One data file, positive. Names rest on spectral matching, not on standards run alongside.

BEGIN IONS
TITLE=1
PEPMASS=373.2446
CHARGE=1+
84.0450 100 C4H6NO+
84.0813 241 C5H10N+
86.0969 999 C5H12N+
129.1023 236 C6H13N2O+
130.0500 267 C5H8NO3+
130.0863 129 C6H12NO2+
147.0764 394
147.1127 173 C6H15N2O2+
157.0972 95 C7H13N2O2+
161.0921 48 C6H13N2O3+
173.0920 93 C7H13N2O3+
185.0920 57 C8H13N2O3+
185.1648 143 C10H21N2O+
199.1804 137 C11H23N2O+
213.1597 66 C11H21N2O2+
260.1602 50 C11H22N3O4+
260.1967 58 C12H26N3O3+
373.2442 218 precursor
END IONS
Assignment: Likely formula C17H32N4O5 ([M+H]+, ion C17H33N4O5+). Estimated probability 0.97. It comes off at 135 s.

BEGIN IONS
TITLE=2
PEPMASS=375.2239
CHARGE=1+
84.0450 92 C4H6NO+
84.0813 187 C5H10N+
86.0970 999 C5H12N+
101.0714 89 C4H9N2O+
102.0552 45 C4H8NO2+
116.0709 48 C5H10NO2+
120.0810 60 C8H10N+
129.1024 174 C6H13N2O+
143.1178 46 C7H15N2O+
145.0972 368
157.1336 80 C8H17N2O+
159.1125 39
173.0920 337 C7H13N2O3+
185.1285 40 C9H17N2O2+
187.1441 197 C9H19N2O2+
203.1390 308 C9H19N2O3+
215.1389 69 C10H19N2O3+
286.1761 62 C13H24N3O4+ (loss of C3H7NO2)
END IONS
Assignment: Likely formula C16H30N4O6 ([M+H]+, ion C16H31N4O6+). Estimated probability 0.94. It comes off at 136 s.

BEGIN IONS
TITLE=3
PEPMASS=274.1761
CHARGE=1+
84.0450 66 C4H6NO+
84.0813 73 C5H10N+
86.0970 752 C5H12N+
115.0868 999 C5H11N2O+
120.0809 33
129.1023 150 C6H13N2O+
132.1020 527 C6H14NO2+
143.0815 606 C6H11N2O2+
144.0655 201 C6H10NO3+
157.0973 39
157.1335 141 C8H17N2O+
161.0920 246 C6H13N2O3+
175.1074 24
185.1284 22
203.1389 235 C9H19N2O3+ (loss of C3H5NO)
274.1776 83 precursor
END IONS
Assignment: Likely formula C12H23N3O4 ([M+H]+, ion C12H24N3O4+). Estimated probability 0.97. It comes off at 139 s.
Possible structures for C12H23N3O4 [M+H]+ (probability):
- 0.19 Ala-Ala-Leu, CC(C)CC(NC(=O)C(C)NC(=O)C(C)N)C(=O)O
- 0.14 Ala-Ala-Ile, CCC(C)C(NC(=O)C(C)NC(=O)C(C)N)C(=O)O
- 0.67 other

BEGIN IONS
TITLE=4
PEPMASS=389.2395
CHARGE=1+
84.0449 201 C4H6NO+
84.0814 210 C5H10N+
86.0970 999 C5H12N+
102.0554 98 C4H8NO2+
128.1072 127 C7H14NO+
129.0659 103 C5H9N2O2+
129.1024 218 C6H13N2O+
141.1022 241 C7H13N2O+
143.1179 170 C7H15N2O+
157.1335 112 C8H17N2O+
169.0971 224 C8H13N2O2+
171.1129 92 C8H15N2O2+
173.1284 372 C8H17N2O2+
183.1128 279 C9H15N2O2+
185.1647 151 C10H21N2O+
189.1234 334 C8H17N2O3+
201.1233 353 C9H17N2O3+
282.1811 118 C14H24N3O3+
END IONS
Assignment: Likely formula C17H32N4O6 ([M+H]+, ion C17H33N4O6+). Likely class: Polypeptides. Estimated probability 0.94. It comes off at 139 s.

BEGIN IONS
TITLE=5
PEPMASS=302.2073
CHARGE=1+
84.0450 22
84.0813 70 C5H10N+
86.0969 999 C5H12N+
129.1023 55 C6H13N2O+
185.1648 679 C10H21N2O+
189.1233 98 C8H17N2O3+
199.1804 114 C11H23N2O+
203.1391 26
213.1596 222 C11H21N2O2+ (loss of C3H7NO2)
227.1754 30
END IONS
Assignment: Likely formula C14H27N3O4 ([M+H]+, ion C14H28N3O4+). Likely class: Polypeptides. Estimated probability 1.00. It comes off at 139 s.

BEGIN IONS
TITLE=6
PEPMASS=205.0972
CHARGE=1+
118.0652 130 C8H8N+ (loss of C3H5NO2)
120.0809 27
132.0807 54 C9H10N+ (loss of C2H3NO2)
144.0807 152 C10H10N+ (loss of CH3NO2)
146.0599 888 C9H8NO+ (loss of C2H5NO)
159.0915 90 C10H11N2+ (loss of CH2O2)
170.0598 52 C11H8NO+ (loss of H2O + NH3)
188.0704 999 C11H10NO2+ (loss of NH3)
205.0970 22 precursor
END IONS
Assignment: Neutral formula C11H12N2O2 ([M+H]+); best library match Tryptophan, SMILES NC(Cc1c[nH]c2ccccc12)C(=O)O. Alternative with the same formula: O=C(O)CNCc1c[nH]c2ccccc12. It comes off at 140 s.

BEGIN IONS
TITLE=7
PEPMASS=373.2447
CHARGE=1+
84.0450 120 C4H6NO+
84.0813 136 C5H10N+
86.0970 999 C5H12N+
101.0714 41 C4H9N2O+
116.0709 42 C5H10NO2+
129.1024 112 C6H13N2O+
130.0500 385 C5H8NO3+
147.0764 610
147.1125 36
161.0920 112 C6H13N2O3+
171.1127 36
173.0921 40
185.1648 344 C10H21N2O+
199.1805 223 C11H23N2O+
213.1597 176 C11H21N2O2+
227.1752 57 C12H23N2O2+
245.1131 41 C10H17N2O5+
260.1604 87 C11H22N3O4+
END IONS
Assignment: Likely formula C17H32N4O5 ([M+H]+, ion C17H33N4O5+). Estimated probability 0.99. It comes off at 140 s.

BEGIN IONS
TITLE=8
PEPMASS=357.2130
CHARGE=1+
84.0450 161 C4H6NO+
84.0814 326 C5H10N+
86.0970 999 C5H12N+
116.0709 188 C5H10NO2+
129.1024 378 C6H13N2O+
131.1180 156 C6H15N2O+
132.1021 96 C6H14NO2+
141.1022 475 C7H13N2O+
155.0814 125 C7H11N2O2+
169.0972 443 C8H13N2O2+
173.0921 198 C7H13N2O3+
183.1493 155 C10H19N2O+
187.1077 163 C8H15N2O3+
211.1437 99 C11H19N2O2+
242.1499 194 C11H20N3O3+
286.1761 198 C13H24N3O4+ (loss of C3H5NO)
339.2021 106 C16H27N4O4+ (loss of H2O)
357.2130 205 precursor
END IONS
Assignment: Likely formula C16H28N4O5 ([M+H]+, ion C16H29N4O5+). Likely class: Polypeptides. Estimated probability 1.00. It comes off at 141 s.

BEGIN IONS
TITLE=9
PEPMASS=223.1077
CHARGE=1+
84.0813 36
86.0969 79
120.0810 999 C8H10N+ phenylalanine immonium
129.1023 47
131.0492 22 C9H7O+ (loss of C2H8N2O2)
166.0862 553 C9H12NO2+ from *NC(Cc1ccccc1)C(=O)O
177.1021 197 C10H13N2O+ (loss of CH2O2)
223.1078 41 precursor
END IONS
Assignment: [M+H]+, C11H14N2O3, c1ccccc1CC(NC(=O)CN)C(=O)O, Glycyl-L-phenylalanine [level 2]. (Carboxylic acids and derivatives). It comes off at 142 s.

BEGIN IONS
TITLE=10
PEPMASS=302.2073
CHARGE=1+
84.0450 29
84.0814 71 C5H10N+
86.0970 999 C5H12N+
129.1023 60 C6H13N2O+
185.1648 521 C10H21N2O+
189.1233 106 C8H17N2O3+
199.1805 159 C11H23N2O+
213.1597 167 C11H21N2O2+ (loss of C3H7NO2)
227.1754 43 C12H23N2O2+ (loss of C2H5NO2)
END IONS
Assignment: Likely formula C14H27N3O4 ([M+H]+, ion C14H28N3O4+). Estimated probability 1.00. It comes off at 145 s.

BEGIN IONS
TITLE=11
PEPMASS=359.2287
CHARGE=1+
84.0450 60 C4H6NO+
84.0813 236 C5H10N+
86.0969 999 C5H12N+
87.0558 34
116.0709 36
129.1023 512 C6H13N2O+
133.0608 136 C4H9N2O3+
143.1180 34
147.0764 60
157.1335 63 C8H17N2O+
159.1128 35
185.1648 360 C10H21N2O+
199.1804 260 C11H23N2O+
213.1596 121 C11H21N2O2+
227.1752 90 C12H23N2O2+
242.1864 36
246.1444 36
246.1809 42 C11H24N3O3+
END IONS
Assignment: Likely formula C16H30N4O5 ([M+H]+, ion C16H31N4O5+). Likely class: Polypeptides. Estimated probability 0.98. It comes off at 147 s.

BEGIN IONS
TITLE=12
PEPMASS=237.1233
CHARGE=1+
84.0813 55 C5H10N+
86.0969 270 C5H12N+
110.0715 23
120.0810 999 C8H10N+
129.1023 51 C6H13N2O+
130.0865 35
131.0493 23
147.1127 35
149.0597 20
157.1335 29
166.0862 987 C9H12NO2+ (loss of C3H5NO)
175.1191 32
191.1177 65 C11H15N2O+ (loss of CH2O2)
237.1237 101 precursor
END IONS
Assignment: Likely formula C12H16N2O3 ([M+H]+, ion C12H17N2O3+). Likely class: Carboxylic acids and derivatives. Estimated probability 0.98. It comes off at 150 s.
Possible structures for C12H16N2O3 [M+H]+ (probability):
- 0.30 Ala-phe, CC(N)C(=O)NC(Cc1ccccc1)C(=O)O
- 0.70 other

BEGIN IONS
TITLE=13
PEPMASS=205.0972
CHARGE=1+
118.0653 120 C8H8N+ (loss of C3H5NO2)
132.0807 51 C9H10N+ (loss of C2H3NO2)
144.0807 137 C10H10N+ (loss of CH3NO2)
146.0599 850 C9H8NO+ (loss of C2H5NO)
159.0916 88 C10H11N2+ (loss of CH2O2)
170.0599 49 C11H8NO+ (loss of H2O + NH3)
188.0704 999 C11H10NO2+ (loss of NH3)
205.0974 27 precursor
END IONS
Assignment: Neutral formula C11H12N2O2 ([M+H]+); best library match Tryptophan, SMILES NC(Cc1c[nH]c2ccccc12)C(=O)O. The spectrum does not separate it from O=C(O)CNCc1c[nH]c2ccccc12. Belongs to Indoles and derivatives. It comes off at 152 s.

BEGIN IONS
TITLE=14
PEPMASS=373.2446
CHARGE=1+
84.0449 155 C4H6NO+
84.0813 181 C5H10N+
86.0969 999 C5H12N+
101.0713 55 C4H9N2O+
116.0709 29
129.1023 236 C6H13N2O+
130.0499 493 C5H8NO3+
143.1179 44 C7H15N2O+
147.0764 743
161.0920 145 C6H13N2O3+
171.1128 28
185.1647 372 C10H21N2O+
199.1804 259 C11H23N2O+
203.1024 50 C8H15N2O4+
213.1596 176 C11H21N2O2+
227.1753 70 C12H23N2O2+
245.1129 44 C10H17N2O5+
260.1603 115 C11H22N3O4+
END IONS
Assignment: Likely formula C17H32N4O5 ([M+H]+, ion C17H33N4O5+). Estimated probability 0.99. It comes off at 154 s.

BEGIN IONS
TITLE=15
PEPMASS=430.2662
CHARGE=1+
84.0450 124 C4H6NO+
84.0814 526 C5H10N+
86.0970 999 C5H12N+
101.0713 63 C4H9N2O+
129.1024 610 C6H13N2O+
130.0500 171 C5H8NO3+
130.0864 125 C6H12NO2+
143.1179 276 C7H15N2O+
147.0764 344
147.1128 215 C6H15N2O2+
157.1336 91 C8H17N2O+
171.1128 189 C8H15N2O2+
185.1284 97 C9H17N2O2+
185.1647 65 C10H21N2O+
199.1804 72 C11H23N2O+
246.1443 79 C10H20N3O4+
260.1613 100 C11H22N3O4+
260.1976 103 C12H26N3O3+
END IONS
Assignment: Likely formula C19H35N5O6 ([M+H]+, ion C19H36N5O6+). Estimated probability 0.97. It comes off at 155 s.

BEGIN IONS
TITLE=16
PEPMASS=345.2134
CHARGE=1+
84.0450 173 C4H6NO+
84.0814 330 C5H10N+
86.0970 999 C5H12N+
115.0869 668 C5H11N2O+
120.0811 153 C8H10N+
129.1024 389 C6H13N2O+
132.1020 521 C6H14NO2+
136.0758 207 C8H10NO+
143.0816 878 C6H11N2O2+
143.1179 195 C7H15N2O+
144.0656 216 C6H10NO3+
157.1336 247 C8H17N2O+
161.0921 233 C6H13N2O3+
169.0972 218 C8H13N2O2+
171.1127 113 C8H15N2O2+
175.1077 82 C7H15N2O3+
203.1391 677 C9H19N2O3+
214.1185 249 C9H16N3O3+
END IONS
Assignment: Likely formula C15H28N4O5 ([M+H]+, ion C15H29N4O5+). Estimated probability 0.96. It comes off at 157 s.
Possible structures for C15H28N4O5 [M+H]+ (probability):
- 0.07 CC(C)CC(NC(=O)C(C)NC(=O)C(C)NC(=O)C(C)N)C(=O)O
- 0.05 CCC(C)C(NC(=O)C(C)NC(=O)C(C)NC(=O)C(C)N)C(=O)O (in silico)
- 0.88 other

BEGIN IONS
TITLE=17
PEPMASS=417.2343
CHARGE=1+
84.0449 90 C4H6NO+
84.0813 142 C5H10N+
86.0970 999 C5H12N+
116.0708 89 C5H10NO2+
129.1024 172 C6H13N2O+
143.1179 133 C7H15N2O+
157.1335 189 C8H17N2O+
171.1127 109 C8H15N2O2+
185.1285 181 C9H17N2O2+
185.1647 166 C10H21N2O+
199.1802 60 C11H23N2O+
201.1234 71 C9H17N2O3+
213.1597 67 C11H21N2O2+
215.1389 60 C10H19N2O3+
217.1183 68 C9H17N2O4+
229.1546 62 C11H21N2O3+
233.1131 171 C9H17N2O5+
247.1294 81 C10H19N2O5+
END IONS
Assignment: Likely formula C18H32N4O7 ([M+H]+, ion C18H33N4O7+). Estimated probability 0.93. It comes off at 158 s.

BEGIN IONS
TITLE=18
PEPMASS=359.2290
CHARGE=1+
84.0449 92 C4H6NO+
84.0814 195 C5H10N+
86.0970 999 C5H12N+
102.0553 49 C4H8NO2+
110.0716 55 C5H8N3+
116.0709 40 C5H10NO2+
120.0811 59 C8H10N+
129.1024 296 C6H13N2O+
143.1179 160 C7H15N2O+
147.0916 69
147.1125 38
157.1335 545 C8H17N2O+
171.1127 88 C8H15N2O2+
175.1074 377 C7H15N2O3+
185.1284 273 C9H17N2O2+
185.1646 89 C10H21N2O+
189.1233 111 C8H17N2O3+
199.1805 98 C11H23N2O+
END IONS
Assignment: Likely formula C16H30N4O5 ([M+H]+, ion C16H31N4O5+). Likely class: Polypeptides. Estimated probability 0.90. It comes off at 160 s.

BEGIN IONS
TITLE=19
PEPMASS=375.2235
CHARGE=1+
84.0450 84 C4H6NO+
84.0813 167 C5H10N+
86.0970 999 C5H12N+
87.1002 106
120.0810 77 C8H10N+
129.1024 189 C6H13N2O+
132.1019 86 C6H14NO2+
143.1179 107 C7H15N2O+
145.0971 137
159.1127 146 C7H15N2O2+
173.0923 128 C7H13N2O3+
173.1284 634 C8H17N2O2+
175.1075 295 C7H15N2O3+
187.1078 70 C8H15N2O3+
189.1234 71 C8H17N2O3+
200.1838 113
201.1233 231 C9H17N2O3+
203.1389 94 C9H19N2O3+
END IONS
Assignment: Likely formula C16H30N4O6 ([M+H]+, ion C16H31N4O6+). Estimated probability 0.99. It comes off at 160 s.

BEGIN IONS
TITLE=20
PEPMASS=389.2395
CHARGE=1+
84.0450 98 C4H6NO+
84.0813 169 C5H10N+
86.0970 999 C5H12N+
101.0713 79 C4H9N2O+
102.0553 64 C4H8NO2+
120.0809 65 C8H10N+
129.1023 243 C6H13N2O+
143.1178 143 C7H15N2O+
157.1334 85 C8H17N2O+
159.1127 89 C7H15N2O2+
171.1127 98 C8H15N2O2+
173.1284 231 C8H17N2O2+
187.1077 83 C8H15N2O3+
187.1439 66 C9H19N2O2+
189.1233 130 C8H17N2O3+
201.1233 135 C9H17N2O3+
203.1391 80 C9H19N2O3+
215.1389 66 C10H19N2O3+
END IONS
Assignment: Likely formula C17H32N4O6 ([M+H]+, ion C17H33N4O6+). Estimated probability 0.94. It comes off at 161 s.

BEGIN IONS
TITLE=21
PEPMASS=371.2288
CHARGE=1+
84.0450 96 C4H6NO+
84.0813 184 C5H10N+
86.0970 434 C5H12N+
110.0716 80 C5H8N3+
116.0708 87 C5H10NO2+
120.0810 89 C8H10N+
129.1023 183 C6H13N2O+
130.0500 69 C5H8NO3+
141.1022 147 C7H13N2O+
157.1335 185 C8H17N2O+
169.0971 176 C8H13N2O2+
183.1492 90 C10H19N2O+
185.1284 69 C9H17N2O2+
187.1077 999 C8H15N2O3+
211.1435 66 C11H19N2O2+
229.1546 71 C11H21N2O3+
258.1447 173 C11H20N3O4+
371.2305 123 precursor
END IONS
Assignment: Likely formula C17H30N4O5 ([M+H]+, ion C17H31N4O5+). Estimated probability 0.82. It comes off at 162 s.

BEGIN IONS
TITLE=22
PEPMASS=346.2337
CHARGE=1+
84.0449 37
84.0813 52 C5H10N+
86.0970 999 C5H12N+
116.0709 116 C5H10NO2+
120.0808 32
129.1023 48 C6H13N2O+
130.0499 42 C5H8NO3+
155.1178 49 C8H15N2O+
157.1336 52 C8H17N2O+
162.0760 98 C6H12NO4+
199.1805 429 C11H23N2O+
203.1213 51
215.1390 66 C10H19N2O3+
227.1753 139 C12H23N2O2+
233.1133 24
233.1493 45 C10H21N2O4+
247.1111 60
328.2233 34
END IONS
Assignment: Likely formula C16H31N3O5 ([M+H]+, ion C16H32N3O5+). Estimated probability 0.99. It comes off at 167 s.

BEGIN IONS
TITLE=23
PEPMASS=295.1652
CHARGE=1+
84.0449 100 C4H6NO+
84.0813 111 C5H10N+
86.0969 717 C5H12N+
91.0547 61 C7H7+
119.0494 65 C8H7O+
120.0810 370 C8H10N+
121.0843 38
129.1023 108 C6H13N2O+
132.1019 35 C6H14NO2+
136.0757 999 C8H10NO+
150.0774 61
165.0545 38
166.0862 178 C9H12NO2+
167.0898 37
173.1284 85
182.0811 78
249.1595 39 C14H21N2O2+ (loss of CH2O2)
295.1656 234 precursor
END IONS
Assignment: [M+H]+ of C15H22N2O4. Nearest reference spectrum H-Tyr-Leu-OH, CC(C)CC(NC(=O)C(N)Cc1ccc(O)cc1)C(=O)O; the fit is partial, so an isomer is as likely. It comes off at 168 s.

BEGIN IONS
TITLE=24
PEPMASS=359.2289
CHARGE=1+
84.0450 97 C4H6NO+
84.0814 175 C5H10N+
86.0970 999 C5H12N+
110.0715 51 C5H8N3+
118.0864 50 C5H12NO2+
120.0810 86 C8H10N+
129.1023 272 C6H13N2O+
143.1179 256 C7H15N2O+
157.0973 65 C7H13N2O2+
157.1335 149 C8H17N2O+
171.1127 222 C8H15N2O2+
175.1073 122 C7H15N2O3+
185.1285 108 C9H17N2O2+
185.1646 43 C10H21N2O+
189.1233 260 C8H17N2O3+
196.1444 49 C10H18N3O+
197.1285 55 C10H17N2O2+
270.1810 43 C13H24N3O3+ (loss of C3H7NO2)
END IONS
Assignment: Likely formula C16H30N4O5 ([M+H]+, ion C16H31N4O5+). Likely class: Polypeptides. Estimated probability 0.93. It comes off at 169 s.

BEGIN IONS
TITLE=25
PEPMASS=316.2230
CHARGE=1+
84.0450 35
84.0813 84 C5H10N+
86.0970 999 C5H12N+
87.0446 148 C4H7O2+
87.0557 28
116.0708 393 C5H10NO2+
129.1023 73 C6H13N2O+
157.0971 30
171.1491 130 C9H19N2O+
173.1284 259 C8H17N2O2+
175.0966 35
185.0920 24
199.1440 50 C10H19N2O2+
199.1804 345 C11H23N2O+
201.1233 37
203.1389 89 C9H19N2O3+
227.1752 112 C12H23N2O2+ (loss of C3H7NO2)
END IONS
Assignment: Likely formula C15H29N3O4 ([M+H]+, ion C15H30N3O4+). Estimated probability 0.99. It comes off at 170 s.
Possible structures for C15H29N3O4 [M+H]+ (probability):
- 0.14 Leu-Leu-Ala, CC(C)CC(N)C(=O)NC(CC(C)C)C(=O)NC(C)C(=O)O
- 0.06 Leu-Ile-Ala, CCC(C)C(NC(=O)C(N)CC(C)C)C(=O)NC(C)C(=O)O
- 0.05 Ile-Leu-Ala, CCC(C)C(N)C(=O)NC(CC(C)C)C(=O)NC(C)C(=O)O
- 0.04 Ile-Ile-Ala, CCC(C)C(N)C(=O)NC(C(=O)NC(C)C(=O)O)C(C)CC
- 0.71 other

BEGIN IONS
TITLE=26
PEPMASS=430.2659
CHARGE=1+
84.0449 59 C4H6NO+
84.0813 202 C5H10N+
86.0969 999 C5H12N+
129.1023 446 C6H13N2O+
130.0500 49 C5H8NO3+
143.1179 50 C7H15N2O+
147.0764 47
157.1335 58 C8H17N2O+
170.0447 56 C7H8NO4+
171.1127 43 C8H15N2O2+
185.1285 56 C9H17N2O2+
185.1646 67 C10H21N2O+
187.0713 78 C7H11N2O4+
199.1805 99 C11H23N2O+
204.0972 109 C7H14N3O4+
242.1497 77 C11H20N3O3+
242.1861 44 C12H24N3O2+
256.1653 102 C12H22N3O3+
END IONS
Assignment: Likely formula C19H35N5O6 ([M+H]+, ion C19H36N5O6+). Estimated probability 0.94. It comes off at 171 s.

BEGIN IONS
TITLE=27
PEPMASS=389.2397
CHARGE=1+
84.0450 56 C4H6NO+
84.0814 124 C5H10N+
86.0970 999 C5H12N+
120.0809 46 C8H10N+
129.1024 286 C6H13N2O+
143.1179 73 C7H15N2O+
157.0972 78 C7H13N2O2+
159.1129 147 C7H15N2O2+
171.1128 40 C8H15N2O2+
173.1285 137 C8H17N2O2+
183.1129 50 C9H15N2O2+
187.1079 83 C8H15N2O3+
187.1440 98 C9H19N2O2+
189.1234 139 C8H17N2O3+
201.1235 103 C9H17N2O3+
203.1391 63 C9H19N2O3+
215.1391 120 C10H19N2O3+
233.1495 105 C10H21N2O4+
END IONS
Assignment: Likely formula C17H32N4O6 ([M+H]+, ion C17H33N4O6+). Estimated probability 0.95. It comes off at 174 s.

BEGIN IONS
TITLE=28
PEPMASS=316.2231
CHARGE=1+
84.0450 42 C4H6NO+
84.0813 92 C5H10N+
86.0970 999 C5H12N+
87.0446 103 C4H7O2+
116.0708 255 C5H10NO2+
118.0865 28
129.1024 79 C6H13N2O+
171.1491 874 C9H19N2O+
173.1284 154 C8H17N2O2+
175.0968 24
199.1441 339 C10H19N2O2+
199.1804 432 C11H23N2O+
201.1232 25
203.1389 56 C9H19N2O3+
217.1546 93 C10H21N2O3+ (loss of C5H9NO)
227.1752 117 C12H23N2O2+ (loss of C3H7NO2)
END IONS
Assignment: Likely formula C15H29N3O4 ([M+H]+, ion C15H30N3O4+). Estimated probability 0.99. It comes off at 176 s.
Possible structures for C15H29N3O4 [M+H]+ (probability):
- 0.14 Leu-Leu-Ala, CC(C)CC(N)C(=O)NC(CC(C)C)C(=O)NC(C)C(=O)O
- 0.06 Leu-Ile-Ala, CCC(C)C(NC(=O)C(N)CC(C)C)C(=O)NC(C)C(=O)O
- 0.05 Ile-Leu-Ala, CCC(C)C(N)C(=O)NC(CC(C)C)C(=O)NC(C)C(=O)O
- 0.04 Ile-Ile-Ala, CCC(C)C(N)C(=O)NC(C(=O)NC(C)C(=O)O)C(C)CC
- 0.71 other

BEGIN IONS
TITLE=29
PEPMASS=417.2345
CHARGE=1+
84.0450 77 C4H6NO+
84.0814 112 C5H10N+
86.0970 999 C5H12N+
129.1023 142 C6H13N2O+
141.1022 65 C7H13N2O+
143.1179 87 C7H15N2O+
157.1335 80 C8H17N2O+
169.0972 76 C8H13N2O2+
171.1491 222 C9H19N2O+
185.1648 273 C10H21N2O+
187.1076 94 C8H15N2O3+
199.1441 155 C10H19N2O2+
199.1806 76 C11H23N2O+
201.1233 104 C9H17N2O3+
205.1182 112 C8H17N2O4+
213.1597 232 C11H21N2O2+
219.1338 126 C9H19N2O4+
229.1184 99 C10H17N2O4+
END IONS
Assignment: Likely formula C18H32N4O7 ([M+H]+, ion C18H33N4O7+). Estimated probability 0.93. It comes off at 177 s.

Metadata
Source given for the study: environmental samples
MS platform: Q Exactive
Study design: Seawater dissolved organic matter from a California red tide event was profiled by LC-MS/MS in positive mode. Samples were acquired with standard data-dependent acquisition and with IODA-guided acquisition, across several sample types and sites with triplicate injections.
Sample: method: IODA acquisition, positive mode; material: seawater dissolved organic matter
Title: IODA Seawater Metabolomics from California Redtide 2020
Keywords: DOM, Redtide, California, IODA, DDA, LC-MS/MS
